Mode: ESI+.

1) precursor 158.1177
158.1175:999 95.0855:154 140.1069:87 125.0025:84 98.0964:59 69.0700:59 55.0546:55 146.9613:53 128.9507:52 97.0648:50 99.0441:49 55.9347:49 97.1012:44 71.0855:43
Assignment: Ion formula C8H16NO2+; adduct and structure open. Eluted at 1.8 min.
Fragment ions: 55.0546 = C4H7+; 69.0700 = C5H9+ (loss of C3H7NO2); 71.0855 = C5H11+ (loss of C3H5NO2); 95.0855 = C7H11+ (loss of CH5NO2); 97.0648 = C6H9O+ (loss of C2H7NO); 97.1012 = C7H13+ (loss of CH3NO2); 98.0964 = C6H12N+ (loss of C2H4O2); 99.0441 = C5H7O2+ (loss of C3H9N); 140.1069 = C8H14NO+ (loss of H2O); 158.1175 = C8H16NO2+ precursor

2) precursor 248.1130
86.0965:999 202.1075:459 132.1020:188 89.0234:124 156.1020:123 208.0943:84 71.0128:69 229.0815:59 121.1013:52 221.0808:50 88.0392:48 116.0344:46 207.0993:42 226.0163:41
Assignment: Likely formula C10H17NO6 ([M+H]+, ion C10H18NO6+). Class: Carboxylic acids and derivatives. Eluted at 1.9 min.
Fragment ions: 71.0128 = C3H3O2+; 86.0965 = C5H12N+; 88.0392 = C3H6NO2+; 89.0234 = C3H5O3+; 116.0344 = C4H6NO3+; 121.1013 = C9H13+; 132.1020 = C6H14NO2+; 156.1020 = C8H14NO2+ (loss of C2H4O4); 202.1075 = C9H16NO4+ (loss of CH2O2)

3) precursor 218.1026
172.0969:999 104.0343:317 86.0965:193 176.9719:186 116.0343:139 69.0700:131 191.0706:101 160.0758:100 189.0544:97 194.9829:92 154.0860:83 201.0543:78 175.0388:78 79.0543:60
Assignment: Likely formula C9H15NO5 ([M+H]+, ion C9H16NO5+). Class: Carboxylic acids and derivatives. Eluted at 2.1 min.
Fragment ions: 69.0700 = C5H9+; 79.0543 = C6H7+; 86.0965 = C5H12N+; 104.0343 = C3H6NO3+; 116.0343 = C4H6NO3+; 154.0860 = C8H12NO2+ (loss of CH2O2 + H2O); 172.0969 = C8H14NO3+ (loss of CH2O2)

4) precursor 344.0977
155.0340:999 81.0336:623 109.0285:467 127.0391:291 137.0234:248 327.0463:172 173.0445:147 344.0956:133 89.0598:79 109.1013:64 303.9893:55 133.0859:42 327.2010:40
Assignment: Ion formula C14H18NO9+; adduct and structure open. Eluted at 2.2 min.
Fragment ions: 81.0336 = C5H5O+; 89.0598 = C4H9O2+; 109.0285 = C6H5O2+; 109.1013 = C8H13+; 127.0391 = C6H7O3+; 133.0859 = C6H13O3+; 137.0234 = C7H5O3+; 155.0340 = C7H7O4+; 173.0445 = C7H9O5+; 344.0956 = C14H18NO9+ precursor

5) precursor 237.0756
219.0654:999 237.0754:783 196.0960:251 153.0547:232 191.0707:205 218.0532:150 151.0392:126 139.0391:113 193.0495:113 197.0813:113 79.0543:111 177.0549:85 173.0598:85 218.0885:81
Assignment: Ion formula C12H13O5+; adduct and structure open. Eluted at 2.2 min.
Fragment ions: 79.0543 = C6H7+; 139.0391 = C7H7O3+ (loss of C5H6O2); 151.0392 = C8H7O3+ (loss of C4H6O2); 153.0547 = C8H9O3+ (loss of C4H4O2); 173.0598 = C11H9O2+ (loss of CH2O2 + H2O); 177.0549 = C10H9O3+ (loss of C2H4O2); 191.0707 = C11H11O3+ (loss of CH2O2); 193.0495 = C10H9O4+ (loss of C2H4O); 219.0654 = C12H11O4+ (loss of H2O); 237.0754 = C12H13O5+ precursor

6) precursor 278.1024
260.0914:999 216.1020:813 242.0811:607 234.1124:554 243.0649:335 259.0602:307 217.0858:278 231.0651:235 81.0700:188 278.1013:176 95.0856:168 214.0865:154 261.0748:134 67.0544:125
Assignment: Ion formula C14H16NO5+; adduct and structure open. Eluted at 2.3 min.
Fragment ions: 67.0544 = C5H7+; 81.0700 = C6H9+; 95.0856 = C7H11+; 214.0865 = C13H12NO2+ (loss of CH2O2 + H2O); 216.1020 = C13H14NO2+ (loss of CH2O3); 217.0858 = C13H13O3+ (loss of CH3NO2); 231.0651 = C13H11O4+ (loss of CH5NO); 234.1124 = C13H16NO3+ (loss of CO2); 242.0811 = C14H12NO3+ (loss of 2 H2O); 243.0649 = C14H11O4+ (loss of H2O + NH3); 260.0914 = C14H14NO4+ (loss of H2O); 261.0748 = C14H13O5+ (loss of NH3); 278.1013 = C14H16NO5+ precursor

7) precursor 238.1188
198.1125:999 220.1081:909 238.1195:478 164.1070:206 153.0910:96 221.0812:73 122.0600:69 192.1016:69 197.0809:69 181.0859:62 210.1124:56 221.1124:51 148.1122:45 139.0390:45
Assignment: Best ion formula, uncertain: C11H16N3O3+. Eluted at 2.5 min.
Fragment ions: 122.0600 = C7H8NO+; 139.0390 = C7H7O3+ (loss of C4H9N3); 148.1122 = C10H14N+ (loss of CH2N2O3); 153.0910 = C9H13O2+ (loss of C2H3N3O); 164.1070 = C10H14NO+ (loss of CH2N2O2); 181.0859 = C10H13O3+ (loss of CH3N3); 198.1125 = C10H16NO3+ (loss of CN2); 220.1081 = C11H14N3O2+ (loss of H2O); 238.1195 = C11H16N3O3+ precursor

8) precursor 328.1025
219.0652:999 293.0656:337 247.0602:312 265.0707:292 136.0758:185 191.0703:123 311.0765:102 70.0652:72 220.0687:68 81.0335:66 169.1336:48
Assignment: Ion formula C14H18NO8+; adduct and structure open. Eluted at 2.6 min.
Fragment ions: 81.0335 = C5H5O+; 191.0703 = C11H11O3+; 219.0652 = C12H11O4+; 247.0602 = C13H11O5+ (loss of CH7NO3); 265.0707 = C13H13O6+ (loss of CH5NO2); 293.0656 = C14H13O7+ (loss of H2O + NH3); 311.0765 = C14H15O8+ (loss of NH3)

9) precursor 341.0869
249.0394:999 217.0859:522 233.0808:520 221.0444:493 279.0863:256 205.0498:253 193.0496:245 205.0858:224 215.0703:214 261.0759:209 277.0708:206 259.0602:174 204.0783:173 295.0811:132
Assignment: C15H17O9+ fits the precursor and fragments; [M+H]+ of C15H16O9. Structure not assigned. Eluted at 2.6 min.
Fragment ions: 193.0496 = C10H9O4+; 204.0783 = C12H12O3+•; 205.0498 = C11H9O4+; 205.0858 = C12H13O3+; 215.0703 = C13H11O3+; 217.0859 = C13H13O3+; 221.0444 = C11H9O5+; 233.0808 = C13H13O4+; 249.0394 = C12H9O6+ (loss of C3H8O3); 259.0602 = C14H11O5+ (loss of CH6O4); 261.0759 = C14H13O5+ (loss of CH4O4); 277.0708 = C14H13O6+ (loss of CH2O2 + H2O); 279.0863 = C14H15O6+ (loss of CH2O3); 295.0811 = C14H15O7+ (loss of CH2O2)

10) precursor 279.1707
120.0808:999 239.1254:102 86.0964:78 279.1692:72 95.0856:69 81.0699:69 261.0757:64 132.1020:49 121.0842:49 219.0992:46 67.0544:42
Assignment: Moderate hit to H-Phe-Leu-OH, CC(C)CC(NC(=O)C(N)Cc1ccccc1)C(=O)O; C15H22N2O3 as [M+H]+. The formula is firmer than the structure. Ambiguous: Phenylalanylisoleucine (CCC(C)C(NC(=O)C(N)Cc1ccccc1)C(=O)O) fits too. Compound class: Carboxylic acids and derivatives. Eluted at 2.7 min.
Fragment ions: 86.0964 = C5H12N+; 120.0808 = C8H10N+; 132.1020 = C6H14NO2+; 279.1692 = C15H23N2O3+ precursor

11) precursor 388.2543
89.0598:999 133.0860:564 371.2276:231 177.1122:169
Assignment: Octaethylene glycol, OCCOCCOCCOCCOCCOCCOCCOCCO; C16H34O9, [M+NH4]+. No standard was run. Class: Organooxygen compounds. Eluted at 2.7 min.
Chance of each structure for C16H34O9 [M+NH4]+: Octaethylene glycol, OCCOCCOCCOCCOCCOCCOCCOCCO 91%; other 9%
Fragment ions: 89.0598 = C4H9O2+ (*CCOCCO); 133.0860 = C6H13O3+ (*CCOCCOCCO); 177.1122 = C8H17O4+ (*CCOCCOCCOCCO); 371.2276 = C16H35O9+ (loss of NH3)

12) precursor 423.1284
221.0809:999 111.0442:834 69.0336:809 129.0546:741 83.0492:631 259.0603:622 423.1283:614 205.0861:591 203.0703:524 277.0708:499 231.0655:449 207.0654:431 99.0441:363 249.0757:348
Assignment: Ion formula C20H23O10+; adduct and structure open. Eluted at 2.7 min.
Fragment ions: 69.0336 = C4H5O+; 83.0492 = C5H7O+; 99.0441 = C5H7O2+; 111.0442 = C6H7O2+; 129.0546 = C6H9O3+; 203.0703 = C12H11O3+; 205.0861 = C12H13O3+; 207.0654 = C11H11O4+; 221.0809 = C12H13O4+; 231.0655 = C13H11O4+; 249.0757 = C13H13O5+; 259.0603 = C14H11O5+; 277.0708 = C14H13O6+; 423.1283 = C20H23O10+ precursor

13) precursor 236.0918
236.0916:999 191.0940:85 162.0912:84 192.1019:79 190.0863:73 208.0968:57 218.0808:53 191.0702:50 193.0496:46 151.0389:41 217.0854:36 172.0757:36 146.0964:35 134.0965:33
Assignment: Likely formula C12H13NO4 ([M+H]+, ion C12H14NO4+). Eluted at 2.8 min.
Fragment ions: 134.0965 = C9H12N+; 146.0964 = C10H12N+ (loss of C2H2O4); 151.0389 = C8H7O3+ (loss of C4H7NO); 162.0912 = C10H12NO+ (loss of C2H2O3); 172.0757 = C11H10NO+ (loss of CH2O2 + H2O); 190.0863 = C11H12NO2+ (loss of CH2O2); 191.0702 = C11H11O3+ (loss of CH3NO); 191.0940 = C11H13NO2+•; 192.1019 = C11H14NO2+ (loss of CO2); 193.0496 = C10H9O4+ (loss of C2H5N); 208.0968 = C11H14NO3+ (loss of CO); 218.0808 = C12H12NO3+ (loss of H2O); 236.0916 = C12H14NO4+ precursor

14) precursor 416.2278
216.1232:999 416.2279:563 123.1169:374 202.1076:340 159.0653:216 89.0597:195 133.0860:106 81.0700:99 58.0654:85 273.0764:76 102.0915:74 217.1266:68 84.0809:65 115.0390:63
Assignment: Likely formula C20H33NO8 ([M+H]+, ion C20H34NO8+). Eluted at 2.9 min.
Fragment ions: 58.0654 = C3H8N+; 81.0700 = C6H9+; 84.0809 = C5H10N+; 89.0597 = C4H9O2+; 102.0915 = C5H12NO+; 115.0390 = C5H7O3+; 123.1169 = C9H15+; 133.0860 = C6H13O3+; 159.0653 = C7H11O4+; 202.1076 = C9H16NO4+; 216.1232 = C10H18NO4+; 416.2279 = C20H34NO8+ precursor

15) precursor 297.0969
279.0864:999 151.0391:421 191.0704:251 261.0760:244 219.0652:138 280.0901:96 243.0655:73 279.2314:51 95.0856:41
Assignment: Likely formula C14H16O7 ([M+H]+, ion C14H17O7+). Eluted at 2.9 min.
Chance of each structure for C14H16O7 [M+H]+: Cc1cc(O)cc2c1C(=O)CC(O)(CC(O)CC(=O)O)O2 (in silico) 10%; CC(=O)Oc1cc(O)c(C)cc1C(=O)CC(O)CC(=O)O 9%; other 81%
Fragment ions: 95.0856 = C7H11+; 151.0391 = C8H7O3+; 191.0704 = C11H11O3+; 219.0652 = C12H11O4+ (loss of C2H6O3); 243.0655 = C14H11O4+ (loss of 3 H2O); 261.0760 = C14H13O5+ (loss of 2 H2O); 279.0864 = C14H15O6+ (loss of H2O)

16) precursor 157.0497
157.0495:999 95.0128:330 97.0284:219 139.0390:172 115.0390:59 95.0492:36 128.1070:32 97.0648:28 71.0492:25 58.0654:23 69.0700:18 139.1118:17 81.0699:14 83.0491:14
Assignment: Ion formula C7H9O4+; adduct and structure open. Eluted at 2.9 min.
Fragment ions: 69.0700 = C5H9+ (loss of C2O4); 71.0492 = C4H7O+ (loss of C3H2O3); 83.0491 = C5H7O+ (loss of C2H2O3); 95.0128 = C5H3O2+ (loss of C2H6O2); 95.0492 = C6H7O+ (loss of CH2O3); 97.0284 = C5H5O2+ (loss of C2H4O2); 115.0390 = C5H7O3+ (loss of C2H2O); 139.0390 = C7H7O3+ (loss of H2O); 157.0495 = C7H9O4+ precursor

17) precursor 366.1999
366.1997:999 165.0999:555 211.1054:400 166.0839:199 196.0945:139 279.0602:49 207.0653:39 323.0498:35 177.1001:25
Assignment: Likely formula C16H29N3O5 ([M+Na]+, ion C16H29N3NaO5+). Class: Carboxylic acids and derivatives. Eluted at 2.9 min.
Chance of each structure for C16H29N3O5 [M+Na]+: CC(=O)NCCCCC(NC(=O)C(CC(C)C)NC(C)=O)C(=O)O (in silico) 11%; CCC(C)C(NC(C)=O)C(=O)NC(CCCCNC(C)=O)C(=O)O (in silico) 5%; other 84%
Fragment ions: 165.0999 = C7H14N2NaO+; 166.0839 = C7H13NNaO2+; 177.1001 = C8H14N2NaO+; 196.0945 = C8H15NNaO3+; 211.1054 = C8H16N2NaO3+; 366.1997 = C16H29N3NaO5+ precursor

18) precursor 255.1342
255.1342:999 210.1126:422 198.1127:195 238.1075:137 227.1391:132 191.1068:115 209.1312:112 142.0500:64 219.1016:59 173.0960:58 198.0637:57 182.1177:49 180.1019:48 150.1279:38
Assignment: Likely formula C12H18N2O4 ([M+H]+, ion C12H19N2O4+). Eluted at 2.9 min.
Fragment ions: 142.0500 = C6H8NO3+; 150.1279 = C10H16N+; 180.1019 = C10H14NO2+ (loss of C2H5NO2); 182.1177 = C10H16NO2+ (loss of C2H3NO2); 198.0637 = C8H10N2O4+•; 198.1127 = C10H16NO3+ (loss of C2H3NO); 210.1126 = C11H16NO3+ (loss of CH3NO); 227.1391 = C11H19N2O3+ (loss of CO); 238.1075 = C12H16NO4+ (loss of NH3); 255.1342 = C12H19N2O4+ precursor

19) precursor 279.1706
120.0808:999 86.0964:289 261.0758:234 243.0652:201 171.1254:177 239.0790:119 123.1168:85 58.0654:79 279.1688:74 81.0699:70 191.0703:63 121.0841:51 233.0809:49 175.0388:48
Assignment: Likely formula C15H22N2O3 ([M+H]+, ion C15H23N2O3+). Class: Carboxylic acids and derivatives. Eluted at 3.0 min.
Fragment ions: 58.0654 = C3H8N+; 81.0699 = C6H9+; 86.0964 = C5H12N+; 120.0808 = C8H10N+; 123.1168 = C9H15+; 191.0703 = C11H11O3+ (loss of C4H12N2); 279.1688 = C15H23N2O3+ precursor

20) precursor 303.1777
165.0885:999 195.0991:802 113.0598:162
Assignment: Ion formula C11H23N6O4+; adduct and structure open. Eluted at 3.1 min.
Fragment ions: 113.0598 = C6H9O2+; 165.0885 = C6H9N6+

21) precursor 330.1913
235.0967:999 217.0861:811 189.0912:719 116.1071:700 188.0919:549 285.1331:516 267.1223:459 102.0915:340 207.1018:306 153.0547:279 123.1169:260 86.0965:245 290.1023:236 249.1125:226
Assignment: Ion formula C16H28NO6+; adduct and structure open. Eluted at 3.1 min.
Fragment ions: 123.1169 = C9H15+; 153.0547 = C8H9O3+; 188.0919 = C8H14NO4+; 217.0861 = C13H13O3+; 235.0967 = C13H15O4+ (loss of C3H13NO2); 249.1125 = C14H17O4+ (loss of C2H11NO2); 267.1223 = C14H19O5+ (loss of C2H9NO); 285.1331 = C14H21O6+ (loss of C2H7N)

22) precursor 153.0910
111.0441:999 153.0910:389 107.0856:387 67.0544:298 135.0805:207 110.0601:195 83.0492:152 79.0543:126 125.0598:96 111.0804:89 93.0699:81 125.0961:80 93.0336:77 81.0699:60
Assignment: Ion formula C9H13O2+; adduct and structure open. Eluted at 3.1 min.
Fragment ions: 67.0544 = C5H7+ (loss of C4H6O2); 79.0543 = C6H7+ (loss of C3H6O2); 81.0699 = C6H9+ (loss of C3H4O2); 83.0492 = C5H7O+ (loss of C4H6O); 93.0336 = C6H5O+ (loss of C3H8O); 93.0699 = C7H9+ (loss of C2H4O2); 107.0856 = C8H11+ (loss of CH2O2); 111.0441 = C6H7O2+ (loss of C3H6); 111.0804 = C7H11O+ (loss of C2H2O); 125.0598 = C7H9O2+ (loss of C2H4); 125.0961 = C8H13O+ (loss of CO); 135.0805 = C9H11O+ (loss of H2O); 153.0910 = C9H13O2+ precursor

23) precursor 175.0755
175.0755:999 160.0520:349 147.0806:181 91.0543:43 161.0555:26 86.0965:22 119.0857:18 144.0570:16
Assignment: Ion formula C11H11O2+; adduct and structure open. Eluted at 3.1 min.
Fragment ions: 91.0543 = C7H7+ (loss of C4H4O2); 119.0857 = C9H11+ (loss of C2O2); 147.0806 = C10H11O+ (loss of CO); 160.0520 = C10H8O2+•; 175.0755 = C11H11O2+ precursor

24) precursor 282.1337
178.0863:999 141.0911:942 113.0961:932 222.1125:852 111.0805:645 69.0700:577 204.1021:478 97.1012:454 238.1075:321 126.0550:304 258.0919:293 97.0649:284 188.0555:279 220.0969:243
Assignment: Likely formula C14H19NO5 ([M+H]+, ion C14H20NO5+). Eluted at 3.2 min.
Fragment ions: 69.0700 = C5H9+; 97.0649 = C6H9O+; 97.1012 = C7H13+; 111.0805 = C7H11O+; 113.0961 = C7H13O+; 126.0550 = C6H8NO2+; 141.0911 = C8H13O2+; 178.0863 = C10H12NO2+; 188.0555 = C7H10NO5+ (loss of C7H10); 204.1021 = C12H14NO2+ (loss of C2H6O3); 220.0969 = C12H14NO3+ (loss of C2H6O2); 222.1125 = C12H16NO3+ (loss of C2H4O2); 238.1075 = C12H16NO4+ (loss of C2H4O)

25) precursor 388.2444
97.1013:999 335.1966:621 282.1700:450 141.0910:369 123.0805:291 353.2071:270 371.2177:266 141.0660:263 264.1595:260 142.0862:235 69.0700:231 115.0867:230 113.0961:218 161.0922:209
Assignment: Likely formula C18H30N2O6 ([M+NH4]+, ion C18H34N3O6+). Eluted at 3.2 min.
Fragment ions: 69.0700 = C5H9+; 97.1013 = C7H13+; 113.0961 = C7H13O+; 115.0867 = C5H11N2O+; 123.0805 = C8H11O+; 141.0660 = C6H9N2O2+; 141.0910 = C8H13O2+; 142.0862 = C7H12NO2+; 161.0922 = C6H13N2O3+; 264.1595 = C15H22NO3+; 282.1700 = C15H24NO4+; 335.1966 = C18H27N2O4+ (loss of 2 H2O + NH3); 353.2071 = C18H29N2O5+ (loss of H2O + NH3); 371.2177 = C18H31N2O6+ (loss of NH3)

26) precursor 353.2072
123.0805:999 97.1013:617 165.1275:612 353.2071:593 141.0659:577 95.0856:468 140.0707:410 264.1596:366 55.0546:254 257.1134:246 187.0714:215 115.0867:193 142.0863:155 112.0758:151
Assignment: Ion formula C18H29N2O5+; adduct and structure open. Co-elutes with scan 25, which gives this ion as a fragment: possibly formed in the source. Eluted at 3.2 min.
Fragment ions: 55.0546 = C4H7+; 95.0856 = C7H11+; 97.1013 = C7H13+; 112.0758 = C6H10NO+; 115.0867 = C5H11N2O+; 123.0805 = C8H11O+; 140.0707 = C7H10NO2+; 141.0659 = C6H9N2O2+; 142.0863 = C7H12NO2+; 165.1275 = C11H17O+; 187.0714 = C7H11N2O4+; 257.1134 = C11H17N2O5+ (loss of C7H12); 264.1596 = C15H22NO3+ (loss of C3H7NO2); 353.2071 = C18H29N2O5+ precursor

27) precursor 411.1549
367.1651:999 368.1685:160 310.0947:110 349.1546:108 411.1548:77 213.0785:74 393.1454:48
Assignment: Likely formula C22H22N2O6 ([M+H]+, ion C22H23N2O6+). Eluted at 3.2 min.
Fragment ions: 310.0947 = C17H14N2O4+•; 349.1546 = C21H21N2O3+ (loss of CH2O3); 367.1651 = C21H23N2O4+ (loss of CO2); 393.1454 = C22H21N2O5+ (loss of H2O); 411.1548 = C22H23N2O6+ precursor

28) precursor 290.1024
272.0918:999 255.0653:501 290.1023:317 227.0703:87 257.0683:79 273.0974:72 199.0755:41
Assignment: Ion formula C15H16NO5+; adduct and structure open. Eluted at 3.2 min.
Fragment ions: 199.0755 = C13H11O2+ (loss of C2H5NO3); 227.0703 = C14H11O3+ (loss of CH5NO2); 255.0653 = C15H11O4+ (loss of H2O + NH3); 272.0918 = C15H14NO4+ (loss of H2O); 290.1023 = C15H16NO5+ precursor

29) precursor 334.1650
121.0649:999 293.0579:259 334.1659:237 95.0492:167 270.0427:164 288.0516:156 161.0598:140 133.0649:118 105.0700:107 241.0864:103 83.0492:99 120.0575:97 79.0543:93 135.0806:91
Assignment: Ion formula C18H24NO5+; adduct and structure open. Eluted at 3.3 min.
Fragment ions: 79.0543 = C6H7+; 83.0492 = C5H7O+; 95.0492 = C6H7O+; 105.0700 = C8H9+; 121.0649 = C8H9O+; 133.0649 = C9H9O+; 135.0806 = C9H11O+; 161.0598 = C10H9O2+; 241.0864 = C15H13O3+ (loss of C3H11NO2); 334.1659 = C18H24NO5+ precursor

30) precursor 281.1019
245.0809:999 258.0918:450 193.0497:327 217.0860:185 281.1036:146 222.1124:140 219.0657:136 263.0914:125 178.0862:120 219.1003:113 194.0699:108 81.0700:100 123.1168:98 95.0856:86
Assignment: Likely formula C14H16O6 ([M+H]+, ion C14H17O6+). Eluted at 3.3 min.
Fragment ions: 81.0700 = C6H9+; 95.0856 = C7H11+; 193.0497 = C10H9O4+ (loss of C4H8O2); 217.0860 = C13H13O3+ (loss of CH2O2 + H2O); 219.0657 = C12H11O4+ (loss of C2H6O2); 245.0809 = C14H13O4+ (loss of 2 H2O); 263.0914 = C14H15O5+ (loss of H2O); 281.1036 = C14H17O6+ precursor

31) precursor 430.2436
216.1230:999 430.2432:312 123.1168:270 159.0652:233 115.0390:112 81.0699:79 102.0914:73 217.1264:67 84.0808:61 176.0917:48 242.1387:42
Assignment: Ion formula C21H36NO8+; adduct and structure open. Class: Carboxylic acids and derivatives. Eluted at 3.3 min.
Fragment ions: 81.0699 = C6H9+; 84.0808 = C5H10N+; 102.0914 = C5H12NO+; 115.0390 = C5H7O3+; 123.1168 = C9H15+; 159.0652 = C7H11O4+; 176.0917 = C7H14NO4+; 216.1230 = C10H18NO4+; 242.1387 = C12H20NO4+; 430.2432 = C21H36NO8+ precursor

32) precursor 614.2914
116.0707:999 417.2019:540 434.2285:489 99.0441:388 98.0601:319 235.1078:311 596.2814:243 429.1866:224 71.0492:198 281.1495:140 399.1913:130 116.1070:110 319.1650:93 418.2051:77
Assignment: Ion C28H44N3O12+; neutral C28H43N3O12, RDBE 9; structure open. Eluted at 3.3 min.
Fragment ions: 71.0492 = C4H7O+; 98.0601 = C5H8NO+; 99.0441 = C5H7O2+; 116.0707 = C5H10NO2+; 116.1070 = C6H14NO+; 235.1078 = C12H15N2O3+; 281.1495 = C14H21N2O4+; 319.1650 = C17H23N2O4+; 417.2019 = C22H29N2O6+; 429.1866 = C19H29N2O9+; 434.2285 = C22H32N3O6+; 596.2814 = C28H42N3O11+ (loss of H2O)

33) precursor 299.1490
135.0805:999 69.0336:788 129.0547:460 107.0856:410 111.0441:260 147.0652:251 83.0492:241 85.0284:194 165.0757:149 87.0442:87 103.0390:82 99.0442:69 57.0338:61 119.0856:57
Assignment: Likely formula C15H22O6 ([M+H]+, ion C15H23O6+). Eluted at 3.3 min.
Chance of each structure for C15H22O6 [M+H]+: Cc1ccc(C2OCC(O)C(C(O)C(O)CO)O2)cc1C 14%; Cc1ccc(C2OC(CO)C(O)C(C(O)CO)O2)cc1C 11%; Cc1ccc(C2OCC(O)C(C(O)C(O)CO)O2)c(C)c1 5%; other 70%
Fragment ions: 57.0338 = C3H5O+; 69.0336 = C4H5O+; 83.0492 = C5H7O+; 85.0284 = C4H5O2+; 87.0442 = C4H7O2+; 99.0442 = C5H7O2+; 103.0390 = C4H7O3+; 107.0856 = C8H11+; 111.0441 = C6H7O2+; 119.0856 = C9H11+; 129.0547 = C6H9O3+; 135.0805 = C9H11O+; 147.0652 = C6H11O4+; 165.0757 = C6H13O5+

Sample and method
Source: Alternaria
MS platform: Q Exactive
Method: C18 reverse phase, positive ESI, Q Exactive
Material: fungal culture extract
Extract: ethyl acetate
Time: 3 weeks
Data set: Chemical and Genetic Fungal Diversity
Repository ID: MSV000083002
